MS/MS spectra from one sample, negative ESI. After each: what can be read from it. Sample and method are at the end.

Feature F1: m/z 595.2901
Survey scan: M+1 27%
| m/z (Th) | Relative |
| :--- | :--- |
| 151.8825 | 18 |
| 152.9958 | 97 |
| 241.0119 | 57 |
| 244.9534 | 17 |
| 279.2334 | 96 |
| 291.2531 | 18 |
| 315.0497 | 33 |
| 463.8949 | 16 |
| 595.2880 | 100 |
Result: Fragments are those of a lysophosphatidylinositol. Mass fits LPI 18:2, C27H49O12P, as [M-H]-. Observed at 2.9 min. CE 30.
Peak assignments: 152.9958 C3H6O5P-; 241.0119 C6H10O8P-; 279.2334 C18H31O2-; 291.2531 C16H35O4-; 315.0497 C9H16O10P-; 595.2880 C27H48O12P- precursor

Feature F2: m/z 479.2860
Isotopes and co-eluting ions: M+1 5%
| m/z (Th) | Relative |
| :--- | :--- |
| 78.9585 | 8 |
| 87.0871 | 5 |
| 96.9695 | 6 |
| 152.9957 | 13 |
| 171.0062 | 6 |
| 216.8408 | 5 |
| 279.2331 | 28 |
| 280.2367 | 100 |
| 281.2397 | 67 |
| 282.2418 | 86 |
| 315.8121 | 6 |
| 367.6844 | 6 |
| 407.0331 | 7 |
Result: No annotation. Observed at 2.7 min. CE 30.

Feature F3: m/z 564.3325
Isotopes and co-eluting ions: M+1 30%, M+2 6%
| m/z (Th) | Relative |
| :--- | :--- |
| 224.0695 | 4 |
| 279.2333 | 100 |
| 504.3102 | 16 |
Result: Likely formula C26H50NO7P ([M+HCOO]-, ion C27H51NO9P-). Class: Glycerophospholipids. Estimated probability 1.00. Observed at 2.8 min. CE 30.
Peak assignments: 224.0695 C7H15NO5P-; 279.2333 C18H31O2-; 504.3102 C25H47NO7P- (C2H4O2 lost)

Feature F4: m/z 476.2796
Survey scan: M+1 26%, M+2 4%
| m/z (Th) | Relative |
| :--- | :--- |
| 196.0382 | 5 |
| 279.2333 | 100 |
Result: Likely formula C23H44NO7P ([M-H]-, ion C23H43NO7P-). Class: Glycerophospholipids. Estimated probability 1.00. Observed at 2.7 min. CE 30.
Peak assignments: 196.0382 C5H11NO5P-; 279.2333 C18H31O2-

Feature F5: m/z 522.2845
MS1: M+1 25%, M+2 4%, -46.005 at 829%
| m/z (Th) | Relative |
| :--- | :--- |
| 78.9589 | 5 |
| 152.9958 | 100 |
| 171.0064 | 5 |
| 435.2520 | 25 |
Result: The ion is C24H45NO9P-. Class: Glycerophospholipids. Estimated probability 1.00. Observed at 2.8 min. CE 30.
Peak assignments: 78.9589 O3P-; 152.9958 C3H6O5P-; 171.0064 C3H8O6P-; 435.2520 C21H40O7P- (C3H5NO2 lost)

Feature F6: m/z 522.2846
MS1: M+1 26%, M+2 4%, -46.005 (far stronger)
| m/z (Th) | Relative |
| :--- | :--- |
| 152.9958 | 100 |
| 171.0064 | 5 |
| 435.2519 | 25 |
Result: The ion is C24H45NO9P-. Class: Glycerophospholipids. Estimated probability 1.00. Observed at 2.7 min. CE 30.
Peak assignments: 152.9958 C3H6O5P-; 171.0064 C3H8O6P-; 435.2519 C21H40O7P- (C3H5NO2 lost)

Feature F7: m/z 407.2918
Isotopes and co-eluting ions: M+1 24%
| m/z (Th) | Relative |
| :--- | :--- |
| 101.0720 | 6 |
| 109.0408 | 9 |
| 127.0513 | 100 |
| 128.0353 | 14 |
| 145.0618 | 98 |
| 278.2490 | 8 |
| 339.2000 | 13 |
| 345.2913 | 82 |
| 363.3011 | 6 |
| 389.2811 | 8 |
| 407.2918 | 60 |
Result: The ion is C23H39N2O4-. Class: Carboxylic acids and derivatives. Estimated probability 1.00. Observed at 2.9 min. CE 30.
Peak assignments: 101.0720 C4H9N2O-; 109.0408 C5H5N2O-; 127.0513 C5H7N2O2-; 128.0353 C5H6NO3-; 145.0618 C5H9N2O3-; 278.2490 C18H32NO-; 345.2913 C22H37N2O- (CH2O3 lost); 363.3011 C22H39N2O2- (CO2 lost); 389.2811 C23H37N2O3- (H2O lost); 407.2918 C23H39N2O4- precursor

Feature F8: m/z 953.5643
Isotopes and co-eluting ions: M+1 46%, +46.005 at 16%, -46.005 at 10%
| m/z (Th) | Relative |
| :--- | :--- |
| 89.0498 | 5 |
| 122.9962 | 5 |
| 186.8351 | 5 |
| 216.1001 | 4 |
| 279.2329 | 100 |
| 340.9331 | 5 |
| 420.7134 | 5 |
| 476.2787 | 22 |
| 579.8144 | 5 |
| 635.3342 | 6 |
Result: The ion is C46H87N2O14P2-. Class: Glycerophospholipids. Another ion of the same compound would help confirm this. Estimated probability 0.96. Observed at 2.8 min. CE 30.
Peak assignments: 216.1001 C6H19NO5P-; 279.2329 C18H31O2-; 476.2787 C23H43NO7P-

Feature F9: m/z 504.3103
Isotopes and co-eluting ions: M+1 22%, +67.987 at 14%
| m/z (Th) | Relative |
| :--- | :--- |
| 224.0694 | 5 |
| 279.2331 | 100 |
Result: Best ion formula, uncertain: C25H47NO7P-. Estimated probability 0.54. Observed at 2.8 min. CE 30.
Peak assignments: 224.0694 C7H15NO5P-; 279.2331 C18H31O2-

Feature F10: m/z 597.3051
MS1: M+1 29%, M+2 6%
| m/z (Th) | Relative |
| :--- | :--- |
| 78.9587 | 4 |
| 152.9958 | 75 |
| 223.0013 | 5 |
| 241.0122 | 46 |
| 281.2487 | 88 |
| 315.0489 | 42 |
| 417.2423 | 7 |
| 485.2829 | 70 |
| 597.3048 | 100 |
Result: Fragments are those of a lysophosphatidylinositol. Mass fits LPI 18:1, C27H51O12P, as [M-H]-. Observed at 2.8 min. CE 30.
Peak assignments: 78.9587 O3P-; 152.9958 C3H6O5P-; 223.0013 C6H8O7P-; 241.0122 C6H10O8P-; 281.2487 C18H33O2-; 315.0489 C9H16O10P-; 417.2423 C21H38O6P-; 597.3048 C27H50O12P- precursor

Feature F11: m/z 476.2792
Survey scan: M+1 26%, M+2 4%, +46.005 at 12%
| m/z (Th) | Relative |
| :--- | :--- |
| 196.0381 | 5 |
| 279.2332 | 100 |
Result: Likely formula C23H44NO7P ([M-H]-, ion C23H43NO7P-). Class: Glycerophospholipids. Estimated probability 1.00. Observed at 2.8 min. CE 30.
Peak assignments: 196.0381 C5H11NO5P-; 279.2332 C18H31O2-

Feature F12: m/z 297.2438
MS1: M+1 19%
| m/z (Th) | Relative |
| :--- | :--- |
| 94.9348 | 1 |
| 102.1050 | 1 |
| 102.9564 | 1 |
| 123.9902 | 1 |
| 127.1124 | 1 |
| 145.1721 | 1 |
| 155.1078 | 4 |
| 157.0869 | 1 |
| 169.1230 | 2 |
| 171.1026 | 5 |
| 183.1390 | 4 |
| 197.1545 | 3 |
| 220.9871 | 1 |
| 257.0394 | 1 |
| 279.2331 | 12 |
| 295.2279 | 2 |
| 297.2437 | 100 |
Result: The ion is C18H33O3-. Class: Fatty Acyls. Estimated probability 1.00. Observed at 2.8 min. CE 30.
Peak assignments: 127.1124 C8H15O-; 155.1078 C9H15O2-; 157.0869 C8H13O3-; 169.1230 C10H17O2-; 171.1026 C9H15O3-; 183.1390 C11H19O2-; 197.1545 C12H21O2-; 279.2331 C18H31O2- (H2O lost); 297.2437 C18H33O3- precursor

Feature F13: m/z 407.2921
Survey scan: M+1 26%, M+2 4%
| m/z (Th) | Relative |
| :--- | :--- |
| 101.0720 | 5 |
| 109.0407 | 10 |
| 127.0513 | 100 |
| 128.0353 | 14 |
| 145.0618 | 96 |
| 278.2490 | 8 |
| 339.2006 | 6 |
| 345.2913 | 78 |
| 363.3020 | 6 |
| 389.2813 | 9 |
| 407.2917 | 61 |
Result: The ion is C23H39N2O4-. Class: Carboxylic acids and derivatives. Estimated probability 1.00. Observed at 2.8 min. CE 30.
Peak assignments: 101.0720 C4H9N2O-; 109.0407 C5H5N2O-; 127.0513 C5H7N2O2-; 128.0353 C5H6NO3-; 145.0618 C5H9N2O3-; 278.2490 C18H32NO-; 345.2913 C22H37N2O- (CH2O3 lost); 363.3020 C22H39N2O2- (CO2 lost); 389.2813 C23H37N2O3- (H2O lost); 407.2917 C23H39N2O4- precursor

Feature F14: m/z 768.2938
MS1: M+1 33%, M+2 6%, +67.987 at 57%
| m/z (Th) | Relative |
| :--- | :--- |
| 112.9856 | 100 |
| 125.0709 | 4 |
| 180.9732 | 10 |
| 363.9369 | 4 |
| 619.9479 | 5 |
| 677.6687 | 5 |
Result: Not annotated. Observed at 2.8 min. CE 30.

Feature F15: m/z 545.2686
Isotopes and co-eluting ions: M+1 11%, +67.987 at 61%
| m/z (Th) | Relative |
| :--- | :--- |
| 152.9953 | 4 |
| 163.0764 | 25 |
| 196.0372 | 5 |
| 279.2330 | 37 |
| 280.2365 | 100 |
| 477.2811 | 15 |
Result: No annotation. Observed at 2.9 min. CE 30.

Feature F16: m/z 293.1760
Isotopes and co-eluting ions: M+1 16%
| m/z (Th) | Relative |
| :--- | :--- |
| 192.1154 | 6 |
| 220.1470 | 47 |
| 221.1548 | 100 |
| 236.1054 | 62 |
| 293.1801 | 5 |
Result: Formula only (level 4): ion C17H25O4-; adduct uncertain. Observed at 2.8 min. CE 30.
Peak assignments: 220.1470 C14H20O2-•; 221.1548 C14H21O2- (C3H4O2 lost); 236.1054 C13H16O4-•

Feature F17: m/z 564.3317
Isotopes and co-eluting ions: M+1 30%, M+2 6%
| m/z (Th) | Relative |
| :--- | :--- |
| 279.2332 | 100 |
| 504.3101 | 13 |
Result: Likely formula C26H50NO7P ([M+HCOO]-, ion C27H51NO9P-). Class: Glycerophospholipids. Estimated probability 1.00. Observed at 2.9 min. CE 30.
Peak assignments: 279.2332 C18H31O2-; 504.3101 C25H47NO7P- (C2H4O2 lost)

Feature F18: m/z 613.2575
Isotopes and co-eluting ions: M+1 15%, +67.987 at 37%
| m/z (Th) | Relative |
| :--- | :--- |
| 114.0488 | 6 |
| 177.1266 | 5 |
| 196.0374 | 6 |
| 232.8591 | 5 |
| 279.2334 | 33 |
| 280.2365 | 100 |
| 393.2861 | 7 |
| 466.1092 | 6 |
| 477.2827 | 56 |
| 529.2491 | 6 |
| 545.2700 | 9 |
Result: Not annotated. Observed at 2.7 min. CE 30.

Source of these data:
Organism: Helicoverpa armigera
Instrument: Thermo Fusion Tribrid Orbitrap
Preparation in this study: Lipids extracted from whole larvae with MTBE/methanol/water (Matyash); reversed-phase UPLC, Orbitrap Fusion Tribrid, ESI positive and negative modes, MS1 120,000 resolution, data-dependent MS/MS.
Material: whole larvae
Method: negative mode
Medium: artificial diet
Time: mid response (12-24 h)
Treatment: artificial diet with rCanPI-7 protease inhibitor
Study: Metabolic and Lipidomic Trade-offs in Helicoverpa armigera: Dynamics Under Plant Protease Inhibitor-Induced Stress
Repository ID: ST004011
